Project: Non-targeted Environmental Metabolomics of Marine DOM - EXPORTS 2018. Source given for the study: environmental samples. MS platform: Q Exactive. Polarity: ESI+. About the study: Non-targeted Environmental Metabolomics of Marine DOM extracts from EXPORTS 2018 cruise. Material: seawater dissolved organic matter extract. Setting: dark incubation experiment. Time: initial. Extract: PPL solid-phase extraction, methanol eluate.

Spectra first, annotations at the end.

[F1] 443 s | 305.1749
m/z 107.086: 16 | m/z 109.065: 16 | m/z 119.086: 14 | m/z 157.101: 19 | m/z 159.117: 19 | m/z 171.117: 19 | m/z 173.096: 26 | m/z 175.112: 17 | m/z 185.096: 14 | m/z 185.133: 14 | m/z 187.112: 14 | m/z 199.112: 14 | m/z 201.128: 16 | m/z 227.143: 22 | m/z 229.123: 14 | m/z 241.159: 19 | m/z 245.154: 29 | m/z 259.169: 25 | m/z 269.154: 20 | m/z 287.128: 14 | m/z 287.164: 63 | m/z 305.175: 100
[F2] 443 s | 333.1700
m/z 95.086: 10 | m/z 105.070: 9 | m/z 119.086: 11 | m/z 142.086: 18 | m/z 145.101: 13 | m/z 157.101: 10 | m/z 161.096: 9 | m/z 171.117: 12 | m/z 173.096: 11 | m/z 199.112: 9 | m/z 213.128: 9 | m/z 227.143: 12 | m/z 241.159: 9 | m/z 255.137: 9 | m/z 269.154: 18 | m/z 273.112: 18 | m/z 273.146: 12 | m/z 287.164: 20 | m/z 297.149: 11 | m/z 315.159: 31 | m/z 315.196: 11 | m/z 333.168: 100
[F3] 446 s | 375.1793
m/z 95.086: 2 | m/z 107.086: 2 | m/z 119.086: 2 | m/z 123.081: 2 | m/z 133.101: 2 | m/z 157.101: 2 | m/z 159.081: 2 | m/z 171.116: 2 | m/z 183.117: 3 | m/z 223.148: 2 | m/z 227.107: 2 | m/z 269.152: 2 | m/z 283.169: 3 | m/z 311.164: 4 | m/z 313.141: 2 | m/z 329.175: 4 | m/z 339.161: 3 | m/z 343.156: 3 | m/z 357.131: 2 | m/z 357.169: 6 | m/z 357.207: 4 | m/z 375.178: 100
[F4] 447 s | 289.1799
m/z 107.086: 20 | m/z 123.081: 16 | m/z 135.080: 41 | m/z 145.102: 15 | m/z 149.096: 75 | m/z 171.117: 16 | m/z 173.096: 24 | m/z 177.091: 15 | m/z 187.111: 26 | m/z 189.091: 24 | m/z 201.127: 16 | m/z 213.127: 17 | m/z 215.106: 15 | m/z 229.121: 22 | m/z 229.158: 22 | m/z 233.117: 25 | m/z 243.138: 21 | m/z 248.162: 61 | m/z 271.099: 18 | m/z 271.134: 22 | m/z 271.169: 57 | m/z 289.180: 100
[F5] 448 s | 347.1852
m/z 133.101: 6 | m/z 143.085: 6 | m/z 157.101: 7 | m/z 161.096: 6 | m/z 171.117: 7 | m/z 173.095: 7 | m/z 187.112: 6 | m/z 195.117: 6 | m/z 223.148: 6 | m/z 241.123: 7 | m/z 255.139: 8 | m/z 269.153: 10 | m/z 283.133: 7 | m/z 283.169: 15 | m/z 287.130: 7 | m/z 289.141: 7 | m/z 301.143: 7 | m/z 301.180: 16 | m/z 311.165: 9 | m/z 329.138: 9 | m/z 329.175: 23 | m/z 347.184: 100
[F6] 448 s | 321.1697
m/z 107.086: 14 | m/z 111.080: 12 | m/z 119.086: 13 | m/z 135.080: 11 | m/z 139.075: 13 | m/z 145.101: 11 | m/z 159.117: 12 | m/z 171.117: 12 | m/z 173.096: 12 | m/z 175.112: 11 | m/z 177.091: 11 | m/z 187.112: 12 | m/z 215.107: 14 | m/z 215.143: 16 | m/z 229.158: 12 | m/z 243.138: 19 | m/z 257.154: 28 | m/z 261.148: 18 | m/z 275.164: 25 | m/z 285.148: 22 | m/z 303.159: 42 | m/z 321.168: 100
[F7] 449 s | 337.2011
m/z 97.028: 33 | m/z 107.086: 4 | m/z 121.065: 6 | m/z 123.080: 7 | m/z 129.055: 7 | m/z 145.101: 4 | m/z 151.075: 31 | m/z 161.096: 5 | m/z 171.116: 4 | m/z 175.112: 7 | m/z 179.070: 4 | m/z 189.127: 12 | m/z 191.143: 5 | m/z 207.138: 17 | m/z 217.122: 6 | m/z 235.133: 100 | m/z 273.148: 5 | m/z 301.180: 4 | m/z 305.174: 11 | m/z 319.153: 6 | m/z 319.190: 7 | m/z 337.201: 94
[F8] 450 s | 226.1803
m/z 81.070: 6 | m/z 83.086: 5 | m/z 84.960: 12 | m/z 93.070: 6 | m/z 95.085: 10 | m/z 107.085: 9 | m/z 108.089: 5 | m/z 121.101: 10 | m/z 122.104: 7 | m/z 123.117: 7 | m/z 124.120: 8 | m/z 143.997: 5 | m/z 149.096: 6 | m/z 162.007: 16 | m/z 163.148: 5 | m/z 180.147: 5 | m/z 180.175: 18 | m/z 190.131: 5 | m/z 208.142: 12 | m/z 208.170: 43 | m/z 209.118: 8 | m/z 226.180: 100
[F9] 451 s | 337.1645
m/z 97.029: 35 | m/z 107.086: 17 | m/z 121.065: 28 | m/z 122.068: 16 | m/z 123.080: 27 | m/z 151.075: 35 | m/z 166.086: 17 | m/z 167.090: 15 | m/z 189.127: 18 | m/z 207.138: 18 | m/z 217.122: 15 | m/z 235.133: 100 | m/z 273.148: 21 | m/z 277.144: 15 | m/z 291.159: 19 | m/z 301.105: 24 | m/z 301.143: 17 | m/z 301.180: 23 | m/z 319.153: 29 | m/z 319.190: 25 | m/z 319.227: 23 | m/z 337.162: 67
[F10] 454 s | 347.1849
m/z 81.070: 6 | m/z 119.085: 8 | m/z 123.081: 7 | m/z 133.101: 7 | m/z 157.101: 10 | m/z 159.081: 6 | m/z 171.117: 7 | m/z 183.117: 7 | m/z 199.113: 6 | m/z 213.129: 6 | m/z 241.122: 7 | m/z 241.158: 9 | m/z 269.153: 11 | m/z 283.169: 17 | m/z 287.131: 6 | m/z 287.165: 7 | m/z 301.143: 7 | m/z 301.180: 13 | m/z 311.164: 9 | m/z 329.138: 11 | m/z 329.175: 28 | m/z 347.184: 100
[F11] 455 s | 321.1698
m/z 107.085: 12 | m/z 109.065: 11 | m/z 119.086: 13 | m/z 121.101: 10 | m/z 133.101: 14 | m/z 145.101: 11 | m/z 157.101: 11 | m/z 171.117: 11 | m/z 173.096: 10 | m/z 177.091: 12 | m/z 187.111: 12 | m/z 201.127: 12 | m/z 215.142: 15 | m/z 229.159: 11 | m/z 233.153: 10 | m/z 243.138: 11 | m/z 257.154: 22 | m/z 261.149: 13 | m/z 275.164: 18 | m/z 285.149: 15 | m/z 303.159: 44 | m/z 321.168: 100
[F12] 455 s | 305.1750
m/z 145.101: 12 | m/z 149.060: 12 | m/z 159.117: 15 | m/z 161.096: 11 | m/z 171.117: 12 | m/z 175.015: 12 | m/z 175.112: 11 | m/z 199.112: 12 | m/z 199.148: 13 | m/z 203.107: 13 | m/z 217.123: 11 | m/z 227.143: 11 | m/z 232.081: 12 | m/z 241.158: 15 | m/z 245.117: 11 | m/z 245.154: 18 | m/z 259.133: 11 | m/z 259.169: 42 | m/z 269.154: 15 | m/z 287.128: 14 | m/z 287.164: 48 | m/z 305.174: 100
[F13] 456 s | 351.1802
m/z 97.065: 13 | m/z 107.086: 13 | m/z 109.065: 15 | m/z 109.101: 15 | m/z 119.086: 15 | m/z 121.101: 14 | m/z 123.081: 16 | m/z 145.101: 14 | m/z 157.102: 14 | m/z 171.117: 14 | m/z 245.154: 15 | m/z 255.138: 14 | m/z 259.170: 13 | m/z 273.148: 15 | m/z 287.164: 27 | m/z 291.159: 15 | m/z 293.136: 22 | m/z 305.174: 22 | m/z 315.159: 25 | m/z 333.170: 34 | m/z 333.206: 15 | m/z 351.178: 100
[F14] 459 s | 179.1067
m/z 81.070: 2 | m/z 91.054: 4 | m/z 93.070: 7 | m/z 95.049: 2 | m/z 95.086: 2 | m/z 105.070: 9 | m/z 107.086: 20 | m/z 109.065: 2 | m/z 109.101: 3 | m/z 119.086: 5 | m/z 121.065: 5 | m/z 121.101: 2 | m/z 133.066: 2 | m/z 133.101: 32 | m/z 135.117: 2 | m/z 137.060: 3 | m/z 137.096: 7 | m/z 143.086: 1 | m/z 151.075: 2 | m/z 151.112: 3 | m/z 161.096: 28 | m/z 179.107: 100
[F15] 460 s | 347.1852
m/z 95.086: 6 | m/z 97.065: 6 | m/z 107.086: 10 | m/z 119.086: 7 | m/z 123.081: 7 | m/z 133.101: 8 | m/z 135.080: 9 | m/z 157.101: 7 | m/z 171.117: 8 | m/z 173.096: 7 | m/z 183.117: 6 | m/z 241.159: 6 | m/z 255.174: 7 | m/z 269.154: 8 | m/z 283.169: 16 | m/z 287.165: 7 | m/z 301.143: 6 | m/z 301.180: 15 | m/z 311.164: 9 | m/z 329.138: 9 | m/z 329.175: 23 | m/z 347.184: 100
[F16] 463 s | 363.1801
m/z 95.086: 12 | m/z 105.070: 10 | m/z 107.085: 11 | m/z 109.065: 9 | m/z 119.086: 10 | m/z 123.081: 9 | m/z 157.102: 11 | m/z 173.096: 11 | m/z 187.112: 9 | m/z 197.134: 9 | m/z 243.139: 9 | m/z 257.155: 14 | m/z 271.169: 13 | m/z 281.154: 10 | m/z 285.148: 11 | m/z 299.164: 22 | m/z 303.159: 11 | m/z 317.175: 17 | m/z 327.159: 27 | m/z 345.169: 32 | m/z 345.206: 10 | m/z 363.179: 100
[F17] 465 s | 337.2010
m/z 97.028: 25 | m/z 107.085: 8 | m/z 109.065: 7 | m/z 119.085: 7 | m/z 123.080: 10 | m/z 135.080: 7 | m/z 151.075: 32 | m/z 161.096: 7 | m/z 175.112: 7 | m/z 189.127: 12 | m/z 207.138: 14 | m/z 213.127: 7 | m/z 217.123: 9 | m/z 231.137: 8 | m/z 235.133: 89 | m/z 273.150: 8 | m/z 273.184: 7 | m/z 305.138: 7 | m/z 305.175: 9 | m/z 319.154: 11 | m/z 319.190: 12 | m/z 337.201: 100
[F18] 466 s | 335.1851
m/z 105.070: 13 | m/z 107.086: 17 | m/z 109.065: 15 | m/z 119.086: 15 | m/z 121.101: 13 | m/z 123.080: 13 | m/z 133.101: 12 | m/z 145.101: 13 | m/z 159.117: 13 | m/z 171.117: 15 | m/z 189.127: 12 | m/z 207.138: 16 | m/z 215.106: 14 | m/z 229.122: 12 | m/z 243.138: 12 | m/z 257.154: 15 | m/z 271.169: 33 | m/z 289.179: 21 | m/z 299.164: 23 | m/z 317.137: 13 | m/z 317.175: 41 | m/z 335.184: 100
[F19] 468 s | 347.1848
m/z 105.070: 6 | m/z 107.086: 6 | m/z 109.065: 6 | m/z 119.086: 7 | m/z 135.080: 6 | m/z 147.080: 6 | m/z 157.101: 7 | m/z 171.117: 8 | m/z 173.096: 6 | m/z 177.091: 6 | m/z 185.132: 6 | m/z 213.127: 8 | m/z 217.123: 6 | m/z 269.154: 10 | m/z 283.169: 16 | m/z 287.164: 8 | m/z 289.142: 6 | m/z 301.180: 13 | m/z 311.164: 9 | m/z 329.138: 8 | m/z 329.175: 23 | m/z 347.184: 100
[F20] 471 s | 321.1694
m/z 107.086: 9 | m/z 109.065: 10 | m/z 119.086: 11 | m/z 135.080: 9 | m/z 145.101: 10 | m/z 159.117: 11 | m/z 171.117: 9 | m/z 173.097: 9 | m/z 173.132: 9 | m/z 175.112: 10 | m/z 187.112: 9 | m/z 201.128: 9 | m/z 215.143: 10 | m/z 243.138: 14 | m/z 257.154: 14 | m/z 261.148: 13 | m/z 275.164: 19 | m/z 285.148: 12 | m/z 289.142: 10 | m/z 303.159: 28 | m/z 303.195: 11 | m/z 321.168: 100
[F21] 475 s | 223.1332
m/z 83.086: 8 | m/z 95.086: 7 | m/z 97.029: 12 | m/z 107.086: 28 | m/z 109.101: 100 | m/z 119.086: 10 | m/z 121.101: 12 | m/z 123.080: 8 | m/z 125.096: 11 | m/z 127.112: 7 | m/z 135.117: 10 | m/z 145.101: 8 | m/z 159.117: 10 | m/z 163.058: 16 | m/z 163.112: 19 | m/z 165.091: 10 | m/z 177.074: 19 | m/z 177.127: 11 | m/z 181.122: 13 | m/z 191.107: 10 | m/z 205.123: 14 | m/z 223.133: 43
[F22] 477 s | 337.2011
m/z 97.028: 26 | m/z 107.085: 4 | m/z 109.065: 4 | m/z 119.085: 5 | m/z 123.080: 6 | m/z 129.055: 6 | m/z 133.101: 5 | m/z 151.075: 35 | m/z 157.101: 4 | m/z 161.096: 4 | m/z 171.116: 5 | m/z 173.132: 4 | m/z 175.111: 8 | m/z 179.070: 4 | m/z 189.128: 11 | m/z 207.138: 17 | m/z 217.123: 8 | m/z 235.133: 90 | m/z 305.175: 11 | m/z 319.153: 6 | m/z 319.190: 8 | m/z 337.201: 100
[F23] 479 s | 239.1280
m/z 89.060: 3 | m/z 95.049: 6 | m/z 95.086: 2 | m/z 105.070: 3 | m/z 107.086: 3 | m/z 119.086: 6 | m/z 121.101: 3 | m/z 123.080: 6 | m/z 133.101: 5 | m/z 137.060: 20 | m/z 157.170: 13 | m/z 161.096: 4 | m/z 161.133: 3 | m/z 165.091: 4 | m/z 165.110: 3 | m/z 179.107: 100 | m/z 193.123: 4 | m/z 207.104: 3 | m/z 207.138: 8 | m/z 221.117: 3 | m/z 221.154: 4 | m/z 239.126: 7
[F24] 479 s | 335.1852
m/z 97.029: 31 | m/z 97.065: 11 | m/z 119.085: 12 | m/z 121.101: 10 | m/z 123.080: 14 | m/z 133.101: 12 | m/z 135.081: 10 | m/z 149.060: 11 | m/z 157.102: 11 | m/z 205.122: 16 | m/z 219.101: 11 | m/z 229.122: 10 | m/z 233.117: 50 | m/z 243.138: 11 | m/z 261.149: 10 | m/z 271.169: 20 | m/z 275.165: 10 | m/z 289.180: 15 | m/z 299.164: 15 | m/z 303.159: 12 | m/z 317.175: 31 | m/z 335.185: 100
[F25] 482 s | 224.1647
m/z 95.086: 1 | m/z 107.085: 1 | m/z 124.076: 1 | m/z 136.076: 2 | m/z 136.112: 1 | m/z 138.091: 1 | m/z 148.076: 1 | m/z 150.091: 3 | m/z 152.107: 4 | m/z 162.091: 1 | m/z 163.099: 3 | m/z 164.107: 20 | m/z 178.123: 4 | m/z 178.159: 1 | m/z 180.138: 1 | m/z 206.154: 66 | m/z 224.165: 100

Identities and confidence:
F1 (305.1749): Composition C18H25O4+; not identified further.
Annotated peaks: 305.175: precursor; 287.164: C18H23O3+ (H2O lost); 269.154: C18H21O2+ (2 H2O lost); 259.169: C17H23O2+ (CH2O2 lost); 245.154: C16H21O2+ (C2H4O2 lost); 241.159: C17H21O+ (CH2O2 + H2O lost); 229.123: C15H17O2+ (C3H8O2 lost); 227.143: C16H19O+ (C2H6O3 lost); 201.128: C14H17O+ (C4H8O3 lost); 199.112: C14H15O+ (C4H10O3 lost); 187.112: C13H15O+ (C5H10O3 lost); 185.133: C14H17+ (C4H8O4 lost); 185.096: C13H13O+ (C5H12O3 lost); 175.112: C12H15O+ (C6H10O3 lost); 173.096: C12H13O+ (C6H12O3 lost); 171.117: C13H15+ (C5H10O4 lost); 159.117: C12H15+ (C6H10O4 lost); 157.101: C12H13+ (C6H12O4 lost); 119.086: C9H11+ (C9H14O4 lost); 109.065: C7H9O+ (C11H16O3 lost); 107.086: C8H11+ (C10H14O4 lost)
F2 (333.1700): Composition C19H25O5+; not identified further. Estimated probability 1.00.
Annotated peaks: 333.168: precursor; 315.159: C19H23O4+ (H2O lost); 297.149: C19H21O3+ (2 H2O lost); 287.164: C18H23O3+ (CH2O2 lost); 273.112: C16H17O4+ (C3H8O lost); 269.154: C18H21O2+ (CH2O2 + H2O lost); 255.137: C17H19O2+ (C2H6O3 lost); 241.159: C17H21O+ (C2H4O4 lost); 227.143: C16H19O+ (C3H6O4 lost); 213.128: C15H17O+ (C4H8O4 lost); 199.112: C14H15O+ (C5H10O4 lost); 173.096: C12H13O+ (C7H12O4 lost); 171.117: C13H15+ (C6H10O5 lost); 161.096: C11H13O+ (C8H12O4 lost); 157.101: C12H13+ (C7H12O5 lost); 145.101: C11H13+ (C8H12O5 lost); 119.086: C9H11+; 105.070: C8H9+; 95.086: C7H11+
F3 (375.1793): Composition C21H27O6+; not identified further.
Annotated peaks: 375.178: precursor; 357.169: C21H25O5+ (H2O lost); 329.175: C20H25O4+ (CH2O2 lost); 311.164: C20H23O3+ (CH2O2 + H2O lost); 283.169: C19H23O2+ (C2H4O4 lost); 227.107: C15H15O2+ (C6H12O4 lost); 223.148: C17H19+ (C4H8O6 lost); 183.117: C14H15+ (C7H12O6 lost); 171.116: C13H15+; 159.081: C11H11O+; 157.101: C12H13+; 133.101: C10H13+; 119.086: C9H11+; 107.086: C8H11+; 95.086: C7H11+
F4 (289.1799): Composition C18H25O3+; not identified further. Estimated probability 1.00.
Annotated peaks: 289.180: precursor; 271.169: C18H23O2+ (H2O lost); 243.138: C16H19O2+ (C2H6O lost); 233.117: C14H17O3+ (C4H8 lost); 229.158: C16H21O+ (C2H4O2 lost); 215.106: C14H15O2+ (C4H10O lost); 213.127: C15H17O+ (C3H8O2 lost); 201.127: C14H17O+ (C4H8O2 lost); 189.091: C12H13O2+ (C6H12O lost); 187.111: C13H15O+ (C5H10O2 lost); 177.091: C11H13O2+ (C7H12O lost); 173.096: C12H13O+ (C6H12O2 lost); 171.117: C13H15+ (C5H10O3 lost); 149.096: C10H13O+ (C8H12O2 lost); 145.102: C11H13+ (C7H12O3 lost); 135.080: C9H11O+ (C9H14O2 lost); 107.086: C8H11+ (C10H14O3 lost)
F5 (347.1852): Composition C20H27O5+; not identified further.
Annotated peaks: 347.184: precursor; 329.175: C20H25O4+ (H2O lost); 311.165: C20H23O3+ (2 H2O lost); 301.180: C19H25O3+ (CH2O2 lost); 301.143: C18H21O4+ (C2H6O lost); 283.169: C19H23O2+ (CH2O2 + H2O lost); 283.133: C18H19O3+ (C2H8O2 lost); 269.153: C18H21O2+ (C2H6O3 lost); 241.123: C16H17O2+ (C4H10O3 lost); 223.148: C17H19+ (C3H8O5 lost); 195.117: C15H15+ (C5H12O5 lost); 187.112: C13H15O+ (C7H12O4 lost); 173.095: C12H13O+ (C8H14O4 lost); 171.117: C13H15+ (C7H12O5 lost); 161.096: C11H13O+ (C9H14O4 lost); 157.101: C12H13+ (C8H14O5 lost); 143.085: C11H11+; 133.101: C10H13+
F6 (321.1697): Ion C18H25O5+, likely [M+H]+ of C18H24O5; structure open. Estimated probability 0.89.
Annotated peaks: 321.168: precursor; 303.159: C18H23O4+ (H2O lost); 285.148: C18H21O3+ (2 H2O lost); 275.164: C17H23O3+ (CH2O2 lost); 261.148: C16H21O3+ (C2H4O2 lost); 257.154: C17H21O2+ (CH2O2 + H2O lost); 243.138: C16H19O2+ (C2H6O3 lost); 229.158: C16H21O+ (C2H4O4 lost); 215.143: C15H19O+ (C3H6O4 lost); 215.107: C14H15O2+ (C4H10O3 lost); 187.112: C13H15O+ (C5H10O4 lost); 177.091: C11H13O2+ (C7H12O3 lost); 175.112: C12H15O+ (C6H10O4 lost); 173.096: C12H13O+ (C6H12O4 lost); 171.117: C13H15+ (C5H10O5 lost); 159.117: C12H15+ (C6H10O5 lost); 145.101: C11H13+ (C7H12O5 lost); 139.075: C8H11O2+ (C10H14O3 lost); 135.080: C9H11O+ (C9H14O4 lost); 119.086: C9H11+; 111.080: C7H11O+; 107.086: C8H11+
F7 (337.2011): Composition C19H29O5+; not identified further.
Annotated peaks: 337.201: precursor; 319.190: C19H27O4+ (H2O lost); 305.174: C18H25O4+ (CH4O lost); 273.148: C17H21O3+ (C2H8O2 lost); 235.133: C14H19O3+ (C5H10O2 lost); 217.122: C14H17O2+ (C5H12O3 lost); 207.138: C13H19O2+ (C6H10O3 lost); 191.143: C13H19O+ (C6H10O4 lost); 189.127: C13H17O+ (C6H12O4 lost); 179.070: C10H11O3+ (C9H18O2 lost); 175.112: C12H15O+ (C7H14O4 lost); 161.096: C11H13O+ (C8H16O4 lost); 151.075: C9H11O2+ (C10H18O3 lost); 145.101: C11H13+ (C8H16O5 lost); 129.055: C6H9O3+; 121.065: C8H9O+; 107.086: C8H11+; 97.028: C5H5O2+
F8 (226.1803): Composition C13H24NO2+; not identified further. Estimated probability 0.99.
Annotated peaks: 226.180: precursor; 208.170: C13H22NO+ (H2O lost); 180.175: C12H22N+ (CH2O2 lost); 163.148: C12H19+ (CH5NO2 lost); 149.096: C10H13O+ (C3H11NO lost); 123.117: C9H15+ (C4H9NO2 lost); 121.101: C9H13+ (C4H11NO2 lost); 107.085: C8H11+ (C5H13NO2 lost); 95.085: C7H11+ (C6H13NO2 lost); 93.070: C7H9+ (C6H15NO2 lost); 83.086: C6H11+ (C7H13NO2 lost); 81.070: C6H9+ (C7H15NO2 lost)
F9 (337.1645): Composition C18H25O6+; not identified further. Estimated probability 1.00.
Annotated peaks: 337.162: precursor; 301.143: C18H21O4+ (2 H2O lost); 291.159: C17H23O4+ (CH2O2 lost); 277.144: C16H21O4+ (C2H4O2 lost); 273.148: C17H21O3+ (CH2O2 + H2O lost); 235.133: C14H19O3+ (C4H6O3 lost); 217.122: C14H17O2+ (C4H8O4 lost); 207.138: C13H19O2+ (C5H6O4 lost); 189.127: C13H17O+ (C5H8O5 lost); 151.075: C9H11O2+ (C9H14O4 lost); 121.065: C8H9O+; 107.086: C8H11+; 97.029: C5H5O2+
F10 (347.1849): Composition C20H27O5+; not identified further. Estimated probability 1.00.
Annotated peaks: 347.184: precursor; 329.175: C20H25O4+ (H2O lost); 311.164: C20H23O3+ (2 H2O lost); 301.180: C19H25O3+ (CH2O2 lost); 301.143: C18H21O4+ (C2H6O lost); 287.165: C18H23O3+ (C2H4O2 lost); 283.169: C19H23O2+ (CH2O2 + H2O lost); 269.153: C18H21O2+ (C2H6O3 lost); 241.158: C17H21O+ (C3H6O4 lost); 241.122: C16H17O2+ (C4H10O3 lost); 199.113: C14H15O+ (C6H12O4 lost); 183.117: C14H15+ (C6H12O5 lost); 171.117: C13H15+ (C7H12O5 lost); 159.081: C11H11O+ (C9H16O4 lost); 157.101: C12H13+ (C8H14O5 lost); 133.101: C10H13+; 119.085: C9H11+; 81.070: C6H9+
F11 (321.1698): Ion C18H25O5+, likely [M+H]+ of C18H24O5; structure open. Estimated probability 0.89.
Annotated peaks: 321.168: precursor; 303.159: C18H23O4+ (H2O lost); 285.149: C18H21O3+ (2 H2O lost); 275.164: C17H23O3+ (CH2O2 lost); 261.149: C16H21O3+ (C2H4O2 lost); 257.154: C17H21O2+ (CH2O2 + H2O lost); 243.138: C16H19O2+ (C2H6O3 lost); 233.153: C15H21O2+ (C3H4O3 lost); 229.159: C16H21O+ (C2H4O4 lost); 215.142: C15H19O+ (C3H6O4 lost); 201.127: C14H17O+ (C4H8O4 lost); 187.111: C13H15O+ (C5H10O4 lost); 177.091: C11H13O2+ (C7H12O3 lost); 173.096: C12H13O+ (C6H12O4 lost); 171.117: C13H15+ (C5H10O5 lost); 157.101: C12H13+ (C6H12O5 lost); 145.101: C11H13+ (C7H12O5 lost); 133.101: C10H13+ (C8H12O5 lost); 121.101: C9H13+; 119.086: C9H11+; 109.065: C7H9O+; 107.085: C8H11+
F12 (305.1750): Composition C18H25O4+; not identified further. Estimated probability 1.00.
Annotated peaks: 305.174: precursor; 287.164: C18H23O3+ (H2O lost); 269.154: C18H21O2+ (2 H2O lost); 259.169: C17H23O2+ (CH2O2 lost); 259.133: C16H19O3+ (C2H6O lost); 245.154: C16H21O2+ (C2H4O2 lost); 245.117: C15H17O3+ (C3H8O lost); 241.158: C17H21O+ (CH2O2 + H2O lost); 227.143: C16H19O+ (C2H6O3 lost); 217.123: C14H17O2+ (C4H8O2 lost); 203.107: C13H15O2+ (C5H10O2 lost); 199.148: C15H19+ (C3H6O4 lost); 199.112: C14H15O+ (C4H10O3 lost); 175.112: C12H15O+ (C6H10O3 lost); 171.117: C13H15+ (C5H10O4 lost); 161.096: C11H13O+ (C7H12O3 lost); 159.117: C12H15+ (C6H10O4 lost); 149.060: C9H9O2+ (C9H16O2 lost); 145.101: C11H13+ (C7H12O4 lost)
F13 (351.1802): Ion C19H27O6+, likely [M+H]+ of C19H26O6; structure open.
Annotated peaks: 351.178: precursor; 333.170: C19H25O5+ (H2O lost); 315.159: C19H23O4+ (2 H2O lost); 305.174: C18H25O4+ (CH2O2 lost); 291.159: C17H23O4+ (C2H4O2 lost); 287.164: C18H23O3+ (CH2O2 + H2O lost); 273.148: C17H21O3+ (C2H6O3 lost); 259.170: C17H23O2+ (C2H4O4 lost); 255.138: C17H19O2+ (C2H8O4 lost); 245.154: C16H21O2+ (C3H6O4 lost); 171.117: C13H15+ (C6H12O6 lost); 157.102: C12H13+ (C7H14O6 lost); 145.101: C11H13+; 121.101: C9H13+; 119.086: C9H11+; 109.101: C8H13+; 109.065: C7H9O+; 107.086: C8H11+; 97.065: C6H9O+
F14 (179.1067): Ion C11H15O2+, likely [M+H]+ of C11H14O2; structure open. Estimated probability 0.77.
Annotated peaks: 179.107: precursor; 161.096: C11H13O+ (H2O lost); 151.112: C10H15O+ (CO lost); 151.075: C9H11O2+ (C2H4 lost); 143.086: C11H11+ (2 H2O lost); 137.096: C9H13O+ (C2H2O lost); 137.060: C8H9O2+ (C3H6 lost); 135.117: C10H15+ (CO2 lost); 133.101: C10H13+ (CH2O2 lost); 133.066: C9H9O+ (C2H6O lost); 121.101: C9H13+ (C2H2O2 lost); 121.065: C8H9O+ (C3H6O lost); 119.086: C9H11+ (C2H4O2 lost); 109.101: C8H13+ (C3H2O2 lost); 109.065: C7H9O+ (C4H6O lost); 107.086: C8H11+ (C3H4O2 lost); 105.070: C8H9+ (C3H6O2 lost); 95.086: C7H11+ (C4H4O2 lost); 95.049: C6H7O+ (C5H8O lost); 93.070: C7H9+ (C4H6O2 lost); 91.054: C7H7+ (C4H8O2 lost); 81.070: C6H9+ (C5H6O2 lost)
Structure candidates, most likely first: Loliolide, CC1(C)CC(O)CC2(C)OC(=O)C=C12 as [M+H-H2O]+ (0.19); 4a,7-dimethyl-6,8a-dihydro-5H-chromen-2-one, CC1=CC2OC(=O)C=CC2(C)CC1 as [M+H]+ (0.04); none of these (0.77)
F15 (347.1852): Composition C20H27O5+; not identified further. Estimated probability 0.99.
Annotated peaks: 347.184: precursor; 329.175: C20H25O4+ (H2O lost); 311.164: C20H23O3+ (2 H2O lost); 301.180: C19H25O3+ (CH2O2 lost); 301.143: C18H21O4+ (C2H6O lost); 287.165: C18H23O3+ (C2H4O2 lost); 283.169: C19H23O2+ (CH2O2 + H2O lost); 269.154: C18H21O2+ (C2H6O3 lost); 255.174: C18H23O+ (C2H4O4 lost); 241.159: C17H21O+ (C3H6O4 lost); 183.117: C14H15+ (C6H12O5 lost); 173.096: C12H13O+ (C8H14O4 lost); 171.117: C13H15+ (C7H12O5 lost); 157.101: C12H13+ (C8H14O5 lost); 135.080: C9H11O+; 133.101: C10H13+; 119.086: C9H11+; 107.086: C8H11+; 97.065: C6H9O+; 95.086: C7H11+
F16 (363.1801): Composition C20H27O6+; not identified further. Estimated probability 1.00.
Annotated peaks: 363.179: precursor; 345.169: C20H25O5+ (H2O lost); 327.159: C20H23O4+ (2 H2O lost); 317.175: C19H25O4+ (CH2O2 lost); 303.159: C18H23O4+ (C2H4O2 lost); 299.164: C19H23O3+ (CH2O2 + H2O lost); 285.148: C18H21O3+ (C2H6O3 lost); 281.154: C19H21O2+ (CH6O4 lost); 271.169: C18H23O2+ (C2H4O4 lost); 257.155: C17H21O2+ (C3H6O4 lost); 243.139: C16H19O2+ (C4H8O4 lost); 187.112: C13H15O+ (C7H12O5 lost); 173.096: C12H13O+ (C8H14O5 lost); 157.102: C12H13+; 119.086: C9H11+; 109.065: C7H9O+; 107.085: C8H11+; 105.070: C8H9+; 95.086: C7H11+
F17 (337.2010): Ion C19H29O5+, likely [M+H]+ of C19H28O5; structure open. Estimated probability 0.82.
Annotated peaks: 337.201: precursor; 319.190: C19H27O4+ (H2O lost); 305.175: C18H25O4+ (CH4O lost); 235.133: C14H19O3+ (C5H10O2 lost); 231.137: C15H19O2+ (C4H10O3 lost); 217.123: C14H17O2+ (C5H12O3 lost); 207.138: C13H19O2+ (C6H10O3 lost); 189.127: C13H17O+ (C6H12O4 lost); 175.112: C12H15O+ (C7H14O4 lost); 161.096: C11H13O+ (C8H16O4 lost); 151.075: C9H11O2+ (C10H18O3 lost); 135.080: C9H11O+; 119.085: C9H11+; 109.065: C7H9O+; 107.085: C8H11+; 97.028: C5H5O2+
F18 (335.1851): Composition C19H27O5+; not identified further. Estimated probability 1.00.
Annotated peaks: 335.184: precursor; 317.175: C19H25O4+ (H2O lost); 299.164: C19H23O3+ (2 H2O lost); 289.179: C18H25O3+ (CH2O2 lost); 271.169: C18H23O2+ (CH2O2 + H2O lost); 257.154: C17H21O2+ (C2H6O3 lost); 243.138: C16H19O2+ (C3H8O3 lost); 229.122: C15H17O2+ (C4H10O3 lost); 215.106: C14H15O2+ (C5H12O3 lost); 207.138: C13H19O2+ (C6H8O3 lost); 189.127: C13H17O+ (C6H10O4 lost); 171.117: C13H15+ (C6H12O5 lost); 159.117: C12H15+ (C7H12O5 lost); 145.101: C11H13+ (C8H14O5 lost); 133.101: C10H13+; 121.101: C9H13+; 119.086: C9H11+; 109.065: C7H9O+; 107.086: C8H11+; 105.070: C8H9+
F19 (347.1848): Composition C20H27O5+; not identified further. Estimated probability 0.97.
Annotated peaks: 347.184: precursor; 329.175: C20H25O4+ (H2O lost); 311.164: C20H23O3+ (2 H2O lost); 301.180: C19H25O3+ (CH2O2 lost); 287.164: C18H23O3+ (C2H4O2 lost); 283.169: C19H23O2+ (CH2O2 + H2O lost); 269.154: C18H21O2+ (C2H6O3 lost); 217.123: C14H17O2+ (C6H10O3 lost); 213.127: C15H17O+ (C5H10O4 lost); 185.132: C14H17+ (C6H10O5 lost); 177.091: C11H13O2+ (C9H14O3 lost); 173.096: C12H13O+ (C8H14O4 lost); 171.117: C13H15+ (C7H12O5 lost); 157.101: C12H13+ (C8H14O5 lost); 147.080: C10H11O+; 135.080: C9H11O+; 119.086: C9H11+; 109.065: C7H9O+; 107.086: C8H11+; 105.070: C8H9+
F20 (321.1694): Composition C18H25O5+; not identified further.
Annotated peaks: 321.168: precursor; 303.159: C18H23O4+ (H2O lost); 285.148: C18H21O3+ (2 H2O lost); 275.164: C17H23O3+ (CH2O2 lost); 261.148: C16H21O3+ (C2H4O2 lost); 257.154: C17H21O2+ (CH2O2 + H2O lost); 243.138: C16H19O2+ (C2H6O3 lost); 215.143: C15H19O+ (C3H6O4 lost); 201.128: C14H17O+ (C4H8O4 lost); 187.112: C13H15O+ (C5H10O4 lost); 175.112: C12H15O+ (C6H10O4 lost); 173.132: C13H17+ (C5H8O5 lost); 173.097: C12H13O+ (C6H12O4 lost); 171.117: C13H15+ (C5H10O5 lost); 159.117: C12H15+ (C6H10O5 lost); 145.101: C11H13+ (C7H12O5 lost); 135.080: C9H11O+ (C9H14O4 lost); 119.086: C9H11+; 109.065: C7H9O+; 107.086: C8H11+
F21 (223.1332): Composition C13H19O3+; not identified further. Estimated probability 1.00.
Annotated peaks: 223.133: precursor; 205.123: C13H17O2+ (H2O lost); 191.107: C12H15O2+ (CH4O lost); 181.122: C11H17O2+ (C2H2O lost); 177.127: C12H17O+ (CH2O2 lost); 165.091: C10H13O2+ (C3H6O lost); 163.112: C11H15O+ (C2H4O2 lost); 159.117: C12H15+ (CH2O2 + H2O lost); 145.101: C11H13+ (C2H6O3 lost); 135.117: C10H15+ (C3H4O3 lost); 127.112: C8H15O+ (C5H4O2 lost); 125.096: C8H13O+ (C5H6O2 lost); 121.101: C9H13+ (C4H6O3 lost); 119.086: C9H11+ (C4H8O3 lost); 109.101: C8H13+ (C5H6O3 lost); 107.086: C8H11+ (C5H8O3 lost); 97.029: C5H5O2+ (C8H14O lost); 95.086: C7H11+ (C6H8O3 lost); 83.086: C6H11+ (C7H8O3 lost)
F22 (337.2011): Composition C19H29O5+; not identified further. Estimated probability 1.00.
Annotated peaks: 337.201: precursor; 319.190: C19H27O4+ (H2O lost); 305.175: C18H25O4+ (CH4O lost); 235.133: C14H19O3+ (C5H10O2 lost); 217.123: C14H17O2+ (C5H12O3 lost); 207.138: C13H19O2+ (C6H10O3 lost); 189.128: C13H17O+ (C6H12O4 lost); 179.070: C10H11O3+ (C9H18O2 lost); 175.111: C12H15O+ (C7H14O4 lost); 173.132: C13H17+ (C6H12O5 lost); 171.116: C13H15+ (C6H14O5 lost); 161.096: C11H13O+ (C8H16O4 lost); 157.101: C12H13+ (C7H16O5 lost); 151.075: C9H11O2+ (C10H18O3 lost); 133.101: C10H13+; 129.055: C6H9O3+; 119.085: C9H11+; 109.065: C7H9O+; 107.085: C8H11+; 97.028: C5H5O2+
F23 (239.1280): Ion C13H19O4+, likely [M+H]+ of C13H18O4; structure open.
Annotated peaks: 239.126: precursor; 179.107: C11H15O2+ (C2H4O2 lost); 137.060: C8H9O2+ (C5H10O2 lost); 133.101: C10H13+ (C3H6O4 lost); 119.086: C9H11+ (C4H8O4 lost); 95.049: C6H7O+ (C7H12O3 lost)
F24 (335.1852): Composition C19H27O5+; not identified further. Estimated probability 1.00.
Annotated peaks: 335.185: precursor; 317.175: C19H25O4+ (H2O lost); 303.159: C18H23O4+ (CH4O lost); 299.164: C19H23O3+ (2 H2O lost); 289.180: C18H25O3+ (CH2O2 lost); 275.165: C17H23O3+ (C2H4O2 lost); 271.169: C18H23O2+ (CH2O2 + H2O lost); 261.149: C16H21O3+ (C3H6O2 lost); 243.138: C16H19O2+ (C3H8O3 lost); 233.117: C14H17O3+ (C5H10O2 lost); 229.122: C15H17O2+ (C4H10O3 lost); 219.101: C13H15O3+ (C6H12O2 lost); 205.122: C13H17O2+ (C6H10O3 lost); 157.102: C12H13+ (C7H14O5 lost); 149.060: C9H9O2+ (C10H18O3 lost); 135.081: C9H11O+; 133.101: C10H13+; 121.101: C9H13+; 119.085: C9H11+; 97.065: C6H9O+; 97.029: C5H5O2+
F25 (224.1647): Ion C13H22NO2+, likely [M+H]+ of C13H21NO2; structure open. Estimated probability 0.86.
Annotated peaks: 224.165: precursor; 206.154: C13H20NO+ (H2O lost); 178.123: C11H16NO+ (C2H6O lost); 164.107: C10H14NO+ (C3H8O lost); 152.107: C9H14NO+ (C4H8O lost); 150.091: C9H12NO+ (C4H10O lost)
